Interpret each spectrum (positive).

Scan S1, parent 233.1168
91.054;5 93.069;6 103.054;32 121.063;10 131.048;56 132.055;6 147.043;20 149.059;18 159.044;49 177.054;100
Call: The ion is C14H17O3+. Retention time: 5.4 min.
Assigned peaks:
- 177.054 C10H9O3+ (loss of C4H8)
- 159.044 C10H7O2+ (loss of C4H10O)
- 149.059 C9H9O2+ (loss of C5H8O)
- 147.043 C9H7O2+ (loss of C5H10O)
- 131.048 C9H7O+
- 103.054 C8H7+
- 93.069 C7H9+
- 91.054 C7H7+

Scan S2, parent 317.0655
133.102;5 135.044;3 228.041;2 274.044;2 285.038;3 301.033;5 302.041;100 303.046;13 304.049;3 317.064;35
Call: C16H12O7, seen as [M+H]+. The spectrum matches 3-O-methylquercetin, COc1c(-c2ccc(O)c(O)c2)oc2cc(O)cc(O)c2c1=O (MSI level 2). Alternative with the same formula: 6-Methoxyluteolin (COc1c(O)cc2oc(-c3ccc(O)c(O)c3)cc(=O)c2c1O). Retention time: 5.0 min.
Assigned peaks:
- 317.064 precursor
- 302.041 C15H10O7+•
- 301.033 C15H9O7+ (loss of CH4)

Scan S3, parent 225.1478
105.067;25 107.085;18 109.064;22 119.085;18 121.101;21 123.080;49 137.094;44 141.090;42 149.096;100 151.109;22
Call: Likely formula C13H20O3 ([M+H]+, ion C13H21O3+). Retention time: 4.7 min.
Assigned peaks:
- 149.096 C10H13O+ (loss of C3H8O2)
- 141.090 C8H13O2+ (loss of C5H8O)
- 123.080 C8H11O+
- 121.101 C9H13+
- 119.085 C9H11+
- 109.064 C7H9O+
- 107.085 C8H11+

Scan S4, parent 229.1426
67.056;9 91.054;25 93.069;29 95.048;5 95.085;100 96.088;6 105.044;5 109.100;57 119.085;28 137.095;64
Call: Likely formula C12H20O4 ([M+H]+, ion C12H21O4+). Retention time: 5.6 min.
Assigned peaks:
- 137.095 C9H13O+ (loss of C3H8O3)
- 119.085 C9H11+
- 109.100 C8H13+
- 95.085 C7H11+
- 95.048 C6H7O+
- 93.069 C7H9+
- 91.054 C7H7+

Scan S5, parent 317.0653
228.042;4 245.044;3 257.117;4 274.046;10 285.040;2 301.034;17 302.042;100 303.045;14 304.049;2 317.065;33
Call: C16H12O7, seen as [M+H]+. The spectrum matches 3-O-methylquercetin, c1(O)cc(O)c2c(=O)c(OC)c(-c3ccc(O)c(O)c3)oc2c1 (MSI level 2). Retention time: 4.7 min.
Assigned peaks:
- 317.065 precursor
- 302.042 C15H10O7+•
- 301.034 C15H9O7+ (loss of CH4)
- 274.046 C14H10O6+•
- 245.044 C13H9O5+ (loss of C3H4O2)

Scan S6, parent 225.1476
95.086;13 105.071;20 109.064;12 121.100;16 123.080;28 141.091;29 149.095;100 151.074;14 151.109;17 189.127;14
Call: Likely formula C13H20O3 ([M+H]+, ion C13H21O3+). Retention time: 5.1 min.
Assigned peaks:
- 189.127 C13H17O+ (loss of 2 H2O)
- 151.074 C9H11O2+ (loss of C4H10O)
- 149.095 C10H13O+ (loss of C3H8O2)
- 141.091 C8H13O2+ (loss of C5H8O)
- 123.080 C8H11O+
- 121.100 C9H13+
- 109.064 C7H9O+

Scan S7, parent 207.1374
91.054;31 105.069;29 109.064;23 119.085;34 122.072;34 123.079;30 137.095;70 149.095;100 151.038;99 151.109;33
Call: The ion is C13H19O2+. Retention time: 5.1 min.
Assigned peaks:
- 149.095 C10H13O+ (loss of C3H6O)
- 137.095 C9H13O+ (loss of C4H6O)
- 123.079 C8H11O+ (loss of C5H8O)
- 122.072 C8H10O+•
- 119.085 C9H11+ (loss of C4H8O2)
- 109.064 C7H9O+ (loss of C6H10O)
- 105.069 C8H9+
- 91.054 C7H7+

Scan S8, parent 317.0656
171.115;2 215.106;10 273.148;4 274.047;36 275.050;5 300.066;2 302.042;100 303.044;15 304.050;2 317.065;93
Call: The ion is C16H13O7+. Likely class: Flavonoids. Retention time: 4.6 min.
Assigned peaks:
- 317.065 precursor
- 302.042 C15H10O7+•
- 274.047 C14H10O6+•

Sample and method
Source given for the study: food metagenome
Instrument: maXis
Preparation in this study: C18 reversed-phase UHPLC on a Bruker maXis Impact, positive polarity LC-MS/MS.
Study design: A test dataset of diverse food samples (plant, meat, dairy, fish, processed foods) analysed by untargeted LC-MS/MS for a food ontology and metabolomics workshop. Each run is a different food item; no experimental intervention is designed.
Sample: method: maXis Impact C18 RP-UHPLC positive mode; material: Raw Honey; setting: food
Study: GFOP CMI workshop test data
Tags: CMI workshop
Repository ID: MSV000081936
